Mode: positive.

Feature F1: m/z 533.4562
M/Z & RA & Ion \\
533.4559 & 1000 & precursor \\
95.0854 & 167 & C7H11+ \\
81.0696 & 134 & C6H9+ \\
109.1010 & 103 & C8H13+ \\
123.1166 & 65 & C9H15+ \\
121.1008 & 58 & C9H13+ \\
135.1168 & 47 & C10H15+ \\
501.4297 & 46 & C33H57O3+ (CH4O lost) \\
137.1322 & 46 & C10H17+ \\
107.0853 & 45 & C8H11+ \\
Interpretation: Ion formula probably C34H61O4+. Confidence 0.58. Elutes at 827 s.

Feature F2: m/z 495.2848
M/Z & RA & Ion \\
197.1645 & 1000 & C11H21N2O+ \\
495.2842 & 601 & precursor \\
493.3985 & 310 &  \\
477.2738 & 247 & C29H37N2O4+ (H2O lost) \\
198.1680 & 174 &  \\
107.0492 & 150 & C7H7O+ \\
183.0763 & 130 & C8H11N2O3+ \\
166.0498 & 122 & C8H8NO3+ \\
165.0654 & 101 & C8H9N2O2+ \\
201.1391 & 89 & C13H17N2+ \\
Interpretation: Likely formula C29H38N2O5 ([M+H]+, ion C29H39N2O5+). Confidence 0.96. Elutes at 798 s.
Possible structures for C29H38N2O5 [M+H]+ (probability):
  Ikarugamycin epoxide, CCC1C(C)CC2C3CC4C=CC(O)=C5C(=O)NC(CCCNC(=O)C=CCC4C3C3OC3C12)C5=O, p=0.08
  Xanthobaccin C, CCC1CC2CC3C4CC=CC(=O)NCCCC5NC(=O)C(=C5O)C(=O)C=CC4CC(=O)C3C2C1C, p=0.04
  other, p=0.88

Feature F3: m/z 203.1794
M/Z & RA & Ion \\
203.1791 & 1000 & precursor \\
91.0546 & 348 & C7H7+ \\
105.0703 & 267 & C8H9+ (C7H14 lost) \\
119.0853 & 246 & C9H11+ (C6H12 lost) \\
133.1009 & 243 & C10H13+ (C5H10 lost) \\
147.1167 & 175 & C11H15+ (C4H8 lost) \\
93.0699 & 127 & C7H9+ \\
95.0852 & 117 & C7H11+ \\
79.0537 & 110 & C6H7+ \\
161.1315 & 102 & C12H17+ (C3H6 lost) \\
Interpretation: The ion is C15H23+. Confidence 1.00. Elutes at 795 s.

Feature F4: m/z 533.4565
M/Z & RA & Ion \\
533.4559 & 1000 & precursor \\
95.0853 & 201 & C7H11+ \\
81.0697 & 169 & C6H9+ \\
109.1010 & 132 & C8H13+ \\
121.1011 & 87 & C9H13+ \\
123.1166 & 84 & C9H15+ \\
135.1169 & 75 & C10H15+ \\
93.0701 & 58 & C7H9+ \\
107.0853 & 57 & C8H11+ \\
501.4291 & 53 & C33H57O3+ (CH4O lost) \\
Interpretation: Ion formula probably C34H61O4+. Confidence 0.58. Elutes at 843 s.

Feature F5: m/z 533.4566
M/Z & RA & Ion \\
533.4561 & 1000 & precursor \\
95.0857 & 219 & C7H11+ \\
81.0698 & 167 & C6H9+ \\
109.1011 & 141 & C8H13+ \\
123.1165 & 91 & C9H15+ \\
121.1012 & 83 & C9H13+ \\
135.1171 & 81 & C10H15+ \\
107.0859 & 78 & C8H11+ \\
137.1325 & 62 & C10H17+ \\
149.1326 & 55 & C11H17+ \\
Interpretation: Ion formula probably C34H61O4+. Confidence 0.58. Elutes at 844 s.

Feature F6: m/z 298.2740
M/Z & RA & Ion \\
298.2733 & 1000 & precursor \\
81.0695 & 133 & C6H9+ \\
95.0855 & 120 & C7H11+ \\
281.2472 & 114 & C18H33O2+ (NH3 lost) \\
83.0852 & 92 & C6H11+ \\
93.0697 & 90 & C7H9+ \\
79.0542 & 71 & C6H7+ \\
97.1014 & 70 & C7H13+ \\
280.2630 & 68 & C18H34NO+ (H2O lost) \\
121.1008 & 65 & C9H13+ \\
Interpretation: The ion is C18H36NO2+. Confidence 1.00. Elutes at 806 s.

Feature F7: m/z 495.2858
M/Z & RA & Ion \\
197.1644 & 1000 & C11H21N2O+ \\
495.2846 & 698 & precursor \\
477.2740 & 265 & C29H37N2O4+ (H2O lost) \\
493.3995 & 246 &  \\
201.1389 & 242 & C13H17N2+ \\
107.0488 & 207 & C7H7O+ \\
166.0502 & 183 & C8H8NO3+ \\
198.1679 & 182 &  \\
183.0768 & 175 & C8H11N2O3+ \\
165.0662 & 146 & C8H9N2O2+ \\
Interpretation: Likely formula C29H38N2O5 ([M+H]+, ion C29H39N2O5+). Confidence 0.95. Elutes at 800 s.
Possible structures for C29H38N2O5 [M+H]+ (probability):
  Ikarugamycin epoxide, CCC1C(C)CC2C3CC4C=CC(O)=C5C(=O)NC(CCCNC(=O)C=CCC4C3C3OC3C12)C5=O, p=0.08
  Xanthobaccin C, CCC1CC2CC3C4CC=CC(=O)NCCCC5NC(=O)C(=C5O)C(=O)C=CC4CC(=O)C3C2C1C, p=0.04
  other, p=0.88

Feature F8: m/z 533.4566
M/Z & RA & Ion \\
533.4561 & 1000 & precursor \\
95.0855 & 197 & C7H11+ \\
81.0699 & 177 & C6H9+ \\
109.1013 & 120 & C8H13+ \\
123.1167 & 76 & C9H15+ \\
135.1165 & 71 & C10H15+ \\
121.1010 & 67 & C9H13+ \\
137.1324 & 60 & C10H17+ \\
107.0855 & 58 & C8H11+ \\
83.0856 & 54 & C6H11+ \\
Interpretation: Ion formula probably C34H61O4+. Confidence 0.58. Elutes at 841 s.

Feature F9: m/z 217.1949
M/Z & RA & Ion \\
217.1950 & 1000 & precursor \\
91.0541 & 361 & C7H7+ \\
105.0698 & 234 & C8H9+ \\
119.0856 & 231 & C9H11+ (C7H14 lost) \\
133.1013 & 206 & C10H13+ (C6H12 lost) \\
93.0697 & 140 & C7H9+ \\
161.1322 & 138 & C12H17+ (C4H8 lost) \\
81.0699 & 125 & C6H9+ \\
79.0542 & 124 & C6H7+ \\
147.1167 & 123 & C11H15+ (C5H10 lost) \\
Interpretation: The ion is C16H25+. Possibly formed in the source. Confidence 0.99. Elutes at 829 s.

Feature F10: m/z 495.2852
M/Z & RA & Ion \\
495.2845 & 1000 & precursor \\
477.2741 & 357 & C29H37N2O4+ (H2O lost) \\
107.0489 & 310 & C7H7O+ \\
166.0494 & 231 & C8H8NO3+ \\
183.0756 & 199 & C8H11N2O3+ \\
165.0662 & 185 & C8H9N2O2+ \\
86.0964 & 143 & C5H12N+ \\
140.0711 & 132 & C7H10NO2+ \\
145.0644 & 125 & C10H9O+ \\
109.1010 & 117 & C8H13+ \\
Interpretation: Likely formula C29H38N2O5 ([M+H]+, ion C29H39N2O5+). Confidence 0.92. Elutes at 816 s.
Possible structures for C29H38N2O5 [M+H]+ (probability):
  Ikarugamycin epoxide, CCC1C(C)CC2C3CC4C=CC(O)=C5C(=O)NC(CCCNC(=O)C=CCC4C3C3OC3C12)C5=O, p=0.13
  Xanthobaccin C, CCC1CC2CC3C4CC=CC(=O)NCCCC5NC(=O)C(=C5O)C(=O)C=CC4CC(=O)C3C2C1C, p=0.13
  other, p=0.74

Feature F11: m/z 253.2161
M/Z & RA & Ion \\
95.0853 & 1000 & C7H11+ \\
81.0697 & 996 & C6H9+ \\
203.1791 & 972 & C15H23+ (CH6O2 lost) \\
221.1896 & 864 & C15H25O+ (CH4O lost) \\
109.1012 & 493 & C8H13+ \\
91.0540 & 397 & C7H7+ \\
93.0697 & 352 & C7H9+ \\
133.1009 & 345 & C10H13+ \\
119.0854 & 341 & C9H11+ \\
105.0697 & 321 & C8H9+ \\
Interpretation: The ion is C16H29O2+. Confidence 1.00. Elutes at 794 s.

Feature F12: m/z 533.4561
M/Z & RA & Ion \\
533.4558 & 1000 & precursor \\
95.0854 & 170 & C7H11+ \\
81.0697 & 137 & C6H9+ \\
109.1010 & 109 & C8H13+ \\
123.1167 & 71 & C9H15+ \\
121.1012 & 62 & C9H13+ \\
135.1168 & 53 & C10H15+ \\
501.4297 & 51 & C33H57O3+ (CH4O lost) \\
93.0697 & 51 & C7H9+ \\
107.0854 & 51 & C8H11+ \\
Interpretation: Ion formula probably C34H61O4+. Confidence 0.58. Elutes at 829 s.

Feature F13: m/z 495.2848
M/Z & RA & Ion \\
495.2844 & 1000 & precursor \\
201.1385 & 520 & C13H17N2+ \\
197.1650 & 377 & C11H21N2O+ \\
477.2750 & 357 & C29H37N2O4+ (H2O lost) \\
107.0490 & 220 & C7H7O+ \\
183.0762 & 205 & C8H11N2O3+ \\
493.3997 & 161 &  \\
166.0501 & 141 & C8H8NO3+ \\
109.1013 & 120 & C8H13+ \\
478.2771 & 115 &  \\
Interpretation: Likely formula C29H38N2O5 ([M+H]+, ion C29H39N2O5+). Confidence 0.92. Elutes at 803 s.
Possible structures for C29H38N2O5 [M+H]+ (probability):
  Ikarugamycin epoxide, CCC1C(C)CC2C3CC4C=CC(O)=C5C(=O)NC(CCCNC(=O)C=CCC4C3C3OC3C12)C5=O, p=0.08
  Xanthobaccin C, CCC1CC2CC3C4CC=CC(=O)NCCCC5NC(=O)C(=C5O)C(=O)C=CC4CC(=O)C3C2C1C, p=0.04
  other, p=0.88

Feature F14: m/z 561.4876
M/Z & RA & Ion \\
561.4868 & 1000 & precursor \\
95.0857 & 227 & C7H11+ \\
81.0700 & 162 & C6H9+ \\
109.1011 & 148 & C8H13+ \\
123.1165 & 82 & C9H15+ \\
137.1329 & 74 & C10H17+ \\
83.0858 & 72 & C6H11+ \\
151.1489 & 65 & C11H19+ \\
121.1002 & 61 & C9H13+ \\
135.1165 & 55 & C10H15+ \\
Interpretation: The ion is C36H65O4+. Confidence 1.00. Elutes at 836 s.

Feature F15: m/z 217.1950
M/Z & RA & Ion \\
217.1945 & 1000 & precursor \\
91.0540 & 355 & C7H7+ \\
105.0697 & 273 & C8H9+ \\
119.0853 & 270 & C9H11+ (C7H14 lost) \\
133.1006 & 234 & C10H13+ (C6H12 lost) \\
147.1163 & 157 & C11H15+ (C5H10 lost) \\
93.0696 & 156 & C7H9+ \\
121.1012 & 149 & C9H13+ (C7H12 lost) \\
81.0703 & 139 & C6H9+ \\
79.0541 & 128 & C6H7+ \\
Interpretation: The ion is C16H25+. Possibly formed in the source. Confidence 0.99. Elutes at 828 s.

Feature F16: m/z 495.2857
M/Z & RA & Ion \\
197.1648 & 1000 & C11H21N2O+ \\
495.2855 & 592 & precursor \\
493.4000 & 339 &  \\
477.2743 & 242 & C29H37N2O4+ (H2O lost) \\
198.1673 & 166 &  \\
107.0489 & 122 & C7H7O+ \\
183.0771 & 108 & C8H11N2O3+ \\
166.0500 & 94 & C8H8NO3+ \\
109.1012 & 91 & C8H13+ \\
165.0654 & 81 & C8H9N2O2+ \\
Interpretation: Likely formula C29H38N2O5 ([M+H]+, ion C29H39N2O5+). Confidence 0.96. Elutes at 797 s.
Possible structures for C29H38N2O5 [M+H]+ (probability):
  Ikarugamycin epoxide, CCC1C(C)CC2C3CC4C=CC(O)=C5C(=O)NC(CCCNC(=O)C=CCC4C3C3OC3C12)C5=O, p=0.08
  Xanthobaccin C, CCC1CC2CC3C4CC=CC(=O)NCCCC5NC(=O)C(=C5O)C(=O)C=CC4CC(=O)C3C2C1C, p=0.04
  other, p=0.88

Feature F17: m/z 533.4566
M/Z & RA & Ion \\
533.4553 & 1000 & precursor \\
95.0854 & 190 & C7H11+ \\
81.0697 & 127 & C6H9+ \\
109.1008 & 117 & C8H13+ \\
123.1166 & 78 & C9H15+ \\
121.1012 & 62 & C9H13+ \\
93.0696 & 55 & C7H9+ \\
137.1323 & 54 & C10H17+ \\
107.0855 & 52 & C8H11+ \\
135.1166 & 51 & C10H15+ \\
Interpretation: Ion formula probably C34H61O4+. Confidence 0.58. Elutes at 826 s.

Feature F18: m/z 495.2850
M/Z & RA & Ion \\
495.2849 & 1000 & precursor \\
477.2746 & 365 & C29H37N2O4+ (H2O lost) \\
147.0763 & 348 & C5H11N2O3+ \\
86.0966 & 206 & C5H12N+ \\
107.0489 & 174 & C7H7O+ \\
183.0764 & 172 & C8H11N2O3+ \\
166.0493 & 155 & C8H8NO3+ \\
130.0494 & 128 & C5H8NO3+ \\
478.2793 & 110 &  \\
229.1585 & 107 & C16H21O+ \\
Interpretation: Likely formula C29H38N2O5 ([M+H]+, ion C29H39N2O5+). Confidence 0.82. Elutes at 819 s.
Possible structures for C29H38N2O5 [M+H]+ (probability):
  Ikarugamycin epoxide, CCC1C(C)CC2C3CC4C=CC(O)=C5C(=O)NC(CCCNC(=O)C=CCC4C3C3OC3C12)C5=O, p=0.07
  10-epi-xanthobaccin C, CCC1CC2CC3C4CC=CC(=O)NCCCC5NC(=O)C(=C(O)C=CC4CC(=O)C3C2C1C)C5=O, p=0.04
  other, p=0.89

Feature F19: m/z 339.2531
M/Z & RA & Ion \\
321.2420 & 1000 & C20H33O3+ (H2O lost) \\
289.2163 & 855 & C19H29O2+ (CH6O2 lost) \\
165.1275 & 560 & C11H17O+ \\
307.2270 & 358 & C19H31O3+ (CH4O lost) \\
109.0648 & 320 & C7H9O+ \\
95.0852 & 228 & C7H11+ \\
261.2216 & 210 & C18H29O+ (C2H6O3 lost) \\
99.0807 & 193 & C6H11O+ \\
81.0701 & 184 & C6H9+ \\
93.0701 & 177 & C7H9+ \\
Interpretation: The ion is C20H35O4+. Confidence 1.00. Elutes at 858 s.

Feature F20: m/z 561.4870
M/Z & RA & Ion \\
561.4863 & 1000 & precursor \\
95.0853 & 373 & C7H11+ \\
81.0695 & 256 & C6H9+ \\
109.1007 & 231 & C8H13+ \\
123.1172 & 148 & C9H15+ \\
121.1010 & 89 & C9H13+ \\
97.1012 & 88 & C7H13+ \\
83.0857 & 83 & C6H11+ \\
135.1164 & 78 & C10H15+ \\
93.0698 & 75 & C7H9+ \\
Interpretation: [2M+H]+ of FA 18:2, C18H32O2; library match, given at the level the spectrum supports. Elutes at 837 s.

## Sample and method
Sample origin: Pseudoalteromonas
Instrument: impact II
Preparation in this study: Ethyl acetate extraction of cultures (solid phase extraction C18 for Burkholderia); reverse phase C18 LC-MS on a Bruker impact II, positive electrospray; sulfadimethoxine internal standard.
Extract: fresh (wet) material
Material: bacterial culture from coral isolate
